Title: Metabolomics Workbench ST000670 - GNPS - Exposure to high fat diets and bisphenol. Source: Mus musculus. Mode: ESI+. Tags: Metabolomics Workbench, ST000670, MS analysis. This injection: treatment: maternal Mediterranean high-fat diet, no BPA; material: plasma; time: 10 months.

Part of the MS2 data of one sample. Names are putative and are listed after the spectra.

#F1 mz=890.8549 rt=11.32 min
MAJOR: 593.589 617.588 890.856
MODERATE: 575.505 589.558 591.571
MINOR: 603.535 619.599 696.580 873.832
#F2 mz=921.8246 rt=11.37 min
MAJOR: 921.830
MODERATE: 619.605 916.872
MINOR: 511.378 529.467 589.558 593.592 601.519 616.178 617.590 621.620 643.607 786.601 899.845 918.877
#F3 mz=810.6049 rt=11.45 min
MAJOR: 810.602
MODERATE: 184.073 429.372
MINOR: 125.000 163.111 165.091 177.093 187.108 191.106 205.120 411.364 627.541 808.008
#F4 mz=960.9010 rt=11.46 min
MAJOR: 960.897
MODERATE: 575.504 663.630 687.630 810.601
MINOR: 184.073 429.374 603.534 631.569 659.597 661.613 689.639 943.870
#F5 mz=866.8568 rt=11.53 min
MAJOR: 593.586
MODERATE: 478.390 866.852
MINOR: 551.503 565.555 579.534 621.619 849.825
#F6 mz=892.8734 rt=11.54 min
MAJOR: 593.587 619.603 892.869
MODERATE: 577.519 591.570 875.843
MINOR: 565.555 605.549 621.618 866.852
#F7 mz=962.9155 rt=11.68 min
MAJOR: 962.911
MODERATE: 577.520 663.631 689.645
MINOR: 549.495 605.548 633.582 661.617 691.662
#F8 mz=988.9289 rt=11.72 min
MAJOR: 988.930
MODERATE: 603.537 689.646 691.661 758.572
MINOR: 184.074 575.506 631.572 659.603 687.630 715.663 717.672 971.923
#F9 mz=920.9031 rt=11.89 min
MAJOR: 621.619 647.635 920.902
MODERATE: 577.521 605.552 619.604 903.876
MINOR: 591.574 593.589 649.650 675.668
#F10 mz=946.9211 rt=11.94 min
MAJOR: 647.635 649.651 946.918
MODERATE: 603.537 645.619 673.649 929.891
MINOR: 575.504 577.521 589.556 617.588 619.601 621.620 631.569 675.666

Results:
F1 (890.8549): Tentative composition C57H112NO5+.
Annotated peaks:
m/z 890.856 precursor
m/z 873.832 C57H109O5+ loss of NH3
m/z 617.588 C41H77O3+
m/z 593.589 C39H77O3+
m/z 591.571 C39H75O3+
m/z 589.558 C39H73O3+
F2 (921.8246): Tentative composition C59H110NaO5+.
Annotated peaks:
m/z 921.830 precursor
m/z 621.620 C41H81O3+
m/z 593.592 C39H77O3+
m/z 529.467 C35H61O3+
m/z 511.378 C31H52NaO4+
F3 (810.6049): [M+H]+ of PC 38:4, C46H84NO8P (rule-based lipid annotation). Only the total of carbons and double bonds is known.
Annotated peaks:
m/z 810.602 precursor
m/z 429.372 C29H49O2+
m/z 184.073 C5H15NO4P+
m/z 165.091 C10H13O2+
F4 (960.9010): [M+NH4]+ of TG 58:2, C61H114O6 (rule-based lipid annotation). Only the total of carbons and double bonds is known.
Annotated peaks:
m/z 960.897 precursor
m/z 687.630 C45H83O4+
m/z 663.630 C43H83O4+
m/z 661.613 C43H81O4+
m/z 659.597 C43H79O4+
m/z 603.534 C39H71O4+
m/z 575.504 C37H67O4+
m/z 429.374 C29H49O2+
F5 (866.8568): Tentative composition C55H112NO5+.
Annotated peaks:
m/z 866.852 precursor
m/z 849.825 C55H109O5+ loss of NH3
m/z 621.619 C41H81O3+
m/z 593.586 C39H77O3+
m/z 565.555 C37H73O3+
F6 (892.8734): Tentative composition C57H114NO5+.
Annotated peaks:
m/z 892.869 precursor
m/z 875.843 C57H111O5+ loss of NH3
m/z 619.603 C41H79O3+
m/z 593.587 C39H77O3+
m/z 591.570 C39H75O3+
F7 (962.9155): [M+NH4]+ of TG 58:1, C61H116O6 (rule-based lipid annotation). Only the total of carbons and double bonds is known.
Annotated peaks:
m/z 962.911 precursor
m/z 691.662 C45H87O4+
m/z 689.645 C45H85O4+
m/z 663.631 C43H83O4+
m/z 661.617 C43H81O4+
m/z 633.582 C41H77O4+
m/z 605.548 C39H73O4+
m/z 577.520 C37H69O4+
F8 (988.9289): Level 3: TG 60:2 | C63H118O6 | [M+NH4]+. Only the total of carbons and double bonds is known.
Annotated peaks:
m/z 988.930 precursor
m/z 715.663 C47H87O4+
m/z 691.661 C45H87O4+
m/z 689.646 C45H85O4+
m/z 687.630 C45H83O4+
m/z 659.603 C43H79O4+
m/z 631.572 C41H75O4+
m/z 603.537 C39H71O4+
m/z 575.506 C37H67O4+
F9 (920.9031): Tentative composition C59H118NO5+.
Annotated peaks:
m/z 920.902 precursor
m/z 903.876 C59H115O5+ loss of NH3
m/z 647.635 C43H83O3+
m/z 621.619 C41H81O3+
m/z 619.604 C41H79O3+
m/z 593.589 C39H77O3+
F10 (946.9211): Tentative composition C61H120NO5+.
Annotated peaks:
m/z 946.918 precursor
m/z 929.891 C61H117O5+ loss of NH3
m/z 675.666 C45H87O3+
m/z 673.649 C45H85O3+
m/z 649.651 C43H85O3+
m/z 647.635 C43H83O3+
m/z 645.619 C43H81O3+
m/z 619.601 C41H79O3+
m/z 617.588 C41H77O3+
